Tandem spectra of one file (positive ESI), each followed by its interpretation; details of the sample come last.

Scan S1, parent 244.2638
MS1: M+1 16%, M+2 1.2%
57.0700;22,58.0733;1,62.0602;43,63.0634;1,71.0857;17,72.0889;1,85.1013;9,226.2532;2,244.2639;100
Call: Likely formula C15H33NO ([M+H]+, ion C15H34NO+). RT 315 s. Collision energy 30.
Annotated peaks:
  57.0700 C4H9+
  62.0602 C2H8NO+
  71.0857 C5H11+
  85.1013 C6H13+
  244.2639 precursor

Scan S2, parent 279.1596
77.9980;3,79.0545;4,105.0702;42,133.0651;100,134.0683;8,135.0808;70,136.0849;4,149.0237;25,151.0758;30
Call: Likely formula C16H22O4 ([M+H]+, ion C16H23O4+). RT 315 s. Collision energy 30.
Annotated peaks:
  105.0702 C8H9+
  133.0651 C9H9O+
  135.0808 C9H11O+
  149.0237 C8H5O3+
  151.0758 C9H11O2+

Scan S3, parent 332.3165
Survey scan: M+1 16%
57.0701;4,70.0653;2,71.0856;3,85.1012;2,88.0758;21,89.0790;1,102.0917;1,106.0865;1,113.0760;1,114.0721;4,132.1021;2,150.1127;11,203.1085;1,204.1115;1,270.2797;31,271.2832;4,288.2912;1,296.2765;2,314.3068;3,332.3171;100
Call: Likely formula C19H41NO3 ([M+H]+, ion C19H42NO3+). Likely class: Organonitrogen compounds. RT 316 s. Collision energy 30.
Structure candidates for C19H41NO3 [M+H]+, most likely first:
  20% CCCCCCCCCCCCCN(CCO)CCOCCO (in silico)
  80% other
Annotated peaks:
  57.0701 C4H9+
  70.0653 C4H8N+
  71.0856 C5H11+
  85.1012 C6H13+
  88.0758 C4H10NO+
  132.1021 C6H14NO2+
  150.1127 C6H16NO3+
  270.2797 C17H36NO+ loss of C2H6O2
  314.3068 C19H40NO2+ loss of H2O
  332.3171 precursor

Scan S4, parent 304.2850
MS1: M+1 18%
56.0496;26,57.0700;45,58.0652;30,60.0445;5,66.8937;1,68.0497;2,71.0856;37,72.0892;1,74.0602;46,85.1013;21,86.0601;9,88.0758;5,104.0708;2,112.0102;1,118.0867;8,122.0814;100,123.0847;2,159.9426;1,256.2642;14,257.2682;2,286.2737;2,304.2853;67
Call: Ion formula C17H38NO3+; adduct and structure open. RT 316 s. Collision energy 30.
Annotated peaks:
  56.0496 C3H6N+
  57.0700 C4H9+
  58.0652 C3H8N+
  60.0445 C2H6NO+
  71.0856 C5H11+
  74.0602 C3H8NO+
  85.1013 C6H13+
  86.0601 C4H8NO+
  88.0758 C4H10NO+
  118.0867 C5H12NO2+
  122.0814 C4H12NO3+
  256.2642 C16H34NO+ loss of CH4O2
  304.2853 precursor

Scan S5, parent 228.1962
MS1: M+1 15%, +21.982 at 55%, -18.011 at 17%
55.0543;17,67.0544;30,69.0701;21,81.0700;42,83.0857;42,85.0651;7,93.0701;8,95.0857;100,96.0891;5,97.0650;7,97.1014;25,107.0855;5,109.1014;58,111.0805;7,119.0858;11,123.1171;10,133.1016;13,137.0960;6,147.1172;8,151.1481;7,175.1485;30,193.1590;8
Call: Ion formula C13H26NO2+; adduct and structure open. Likely class: Fatty Acyls. RT 317 s. Collision energy 30.
Annotated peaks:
  55.0543 C4H7+
  67.0544 C5H7+
  69.0701 C5H9+
  81.0700 C6H9+
  83.0857 C6H11+
  85.0651 C5H9O+
  93.0701 C7H9+
  95.0857 C7H11+
  97.0650 C6H9O+
  97.1014 C7H13+
  107.0855 C8H11+
  109.1014 C8H13+
  111.0805 C7H11O+
  119.0858 C9H11+
  123.1171 C9H15+
  133.1016 C10H13+ loss of C3H13NO2
  147.1172 C11H15+ loss of C2H11NO2
  151.1481 C11H19+ loss of C2H7NO2
  175.1485 C13H19+ loss of 2 H2O + NH3
  193.1590 C13H21O+ loss of H2O + NH3

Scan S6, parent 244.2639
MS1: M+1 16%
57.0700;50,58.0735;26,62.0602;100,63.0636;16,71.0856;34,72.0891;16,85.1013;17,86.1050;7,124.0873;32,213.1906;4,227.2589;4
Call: Likely formula C15H33NO ([M+H]+, ion C15H34NO+). RT 317 s. Collision energy 30.
Structure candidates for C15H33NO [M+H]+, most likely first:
  17% 2-(tridecan-2-ylamino)ethanol, CCCCCCCCCCCC(C)NCCO
  83% other
Annotated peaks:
  57.0700 C4H9+
  62.0602 C2H8NO+
  71.0856 C5H11+
  85.1013 C6H13+

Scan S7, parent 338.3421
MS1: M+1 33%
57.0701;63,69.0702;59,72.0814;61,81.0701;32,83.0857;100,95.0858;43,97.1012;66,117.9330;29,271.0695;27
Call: Likely formula C22H43NO ([M+H]+, ion C22H44NO+). RT 317 s. Collision energy 30.
Annotated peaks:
  57.0701 C4H9+
  69.0702 C5H9+
  72.0814 C4H10N+
  81.0701 C6H9+
  83.0857 C6H11+
  95.0858 C7H11+
  97.1012 C7H13+

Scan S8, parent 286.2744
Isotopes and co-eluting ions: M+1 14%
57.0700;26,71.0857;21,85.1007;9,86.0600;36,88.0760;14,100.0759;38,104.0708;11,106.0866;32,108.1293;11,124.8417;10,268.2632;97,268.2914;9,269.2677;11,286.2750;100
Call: Ion formula C17H36NO2+; adduct and structure open. RT 317 s. Collision energy 30.
Annotated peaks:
  57.0700 C4H9+
  71.0857 C5H11+
  85.1007 C6H13+
  86.0600 C4H8NO+
  88.0760 C4H10NO+
  100.0759 C5H10NO+
  104.0708 C4H10NO2+
  106.0866 C4H12NO2+
  268.2632 C17H34NO+ loss of H2O
  286.2750 precursor

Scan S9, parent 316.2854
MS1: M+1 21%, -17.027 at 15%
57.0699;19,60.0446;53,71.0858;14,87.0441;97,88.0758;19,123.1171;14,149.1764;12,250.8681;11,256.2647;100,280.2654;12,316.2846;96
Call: Likely formula C18H37NO3 ([M+H]+, ion C18H38NO3+). RT 319 s. Collision energy 30.
Structure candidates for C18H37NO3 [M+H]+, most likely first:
  22% 2-[dodecyl(2-hydroxyethyl)amino]ethyl acetate, CCCCCCCCCCCCN(CCO)CCOC(C)=O
  78% other
Annotated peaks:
  57.0699 C4H9+
  60.0446 C2H6NO+
  71.0858 C5H11+
  87.0441 C4H7O2+
  88.0758 C4H10NO+
  123.1171 C9H15+
  256.2647 C16H34NO+ loss of C2H4O2
  316.2846 precursor

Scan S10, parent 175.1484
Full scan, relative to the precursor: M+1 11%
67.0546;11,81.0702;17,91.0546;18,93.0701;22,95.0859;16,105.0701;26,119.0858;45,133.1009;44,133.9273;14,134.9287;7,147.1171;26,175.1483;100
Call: Ion formula C13H19+; adduct and structure open. Possibly formed in the source. RT 319 s. Collision energy 30.
Annotated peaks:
  67.0546 C5H7+
  81.0702 C6H9+ loss of C7H10
  91.0546 C7H7+ loss of C6H12
  93.0701 C7H9+ loss of C6H10
  95.0859 C7H11+ loss of C6H8
  105.0701 C8H9+ loss of C5H10
  119.0858 C9H11+ loss of C4H8
  133.1009 C10H13+ loss of C3H6
  147.1171 C11H15+ loss of C2H4
  175.1483 precursor

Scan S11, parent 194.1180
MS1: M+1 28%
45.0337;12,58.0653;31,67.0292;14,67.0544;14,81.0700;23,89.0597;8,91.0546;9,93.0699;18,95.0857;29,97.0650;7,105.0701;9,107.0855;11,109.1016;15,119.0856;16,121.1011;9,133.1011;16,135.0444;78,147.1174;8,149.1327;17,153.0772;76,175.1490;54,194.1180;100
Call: Ion formula C11H16NO2+; adduct and structure open. RT 319 s. Collision energy 30.
Structure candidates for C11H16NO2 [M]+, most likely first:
  7% (3-carboxyphenyl)methyl-trimethylazanium, C[N+](C)(C)Cc1cccc(C(=O)O)c1
  5% (4-carboxyphenyl)methyl-trimethylazanium, C[N+](C)(C)Cc1ccc(C(=O)O)cc1
  88% other
Annotated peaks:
  45.0337 C2H5O+
  58.0653 C3H8N+
  67.0544 C5H7+
  81.0700 C6H9+
  91.0546 C7H7+
  93.0699 C7H9+
  95.0857 C7H11+ loss of C4H5NO2
  97.0650 C6H9O+ loss of C5H7NO
  105.0701 C8H9+ loss of C3H7NO2
  107.0855 C8H11+ loss of C3H5NO2
  109.1016 C8H13+ loss of C3H3NO2
  119.0856 C9H11+ loss of C2H5NO2
  121.1011 C9H13+ loss of C2H3NO2
  133.1011 C10H13+ loss of CH3NO2
  135.0444 C8H7O2+ loss of C3H9N
  194.1180 precursor

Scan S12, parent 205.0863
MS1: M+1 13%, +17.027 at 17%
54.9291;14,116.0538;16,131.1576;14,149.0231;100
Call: Ion formula C12H13O3+; adduct and structure open. RT 319 s. Collision energy 30.
Structure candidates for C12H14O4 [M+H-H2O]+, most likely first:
  14% Monobutyl phthalate, CCCCOC(=O)c1ccccc1C(=O)O
  86% other
Annotated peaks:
  149.0231 C8H5O3+ loss of C4H8

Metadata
MS platform: Thermo Orbitrap Exploris 120
Group: psychrophile
Material: sterilized milk culture
Strain: isolate D73
Method: positive ion mode
Treatment: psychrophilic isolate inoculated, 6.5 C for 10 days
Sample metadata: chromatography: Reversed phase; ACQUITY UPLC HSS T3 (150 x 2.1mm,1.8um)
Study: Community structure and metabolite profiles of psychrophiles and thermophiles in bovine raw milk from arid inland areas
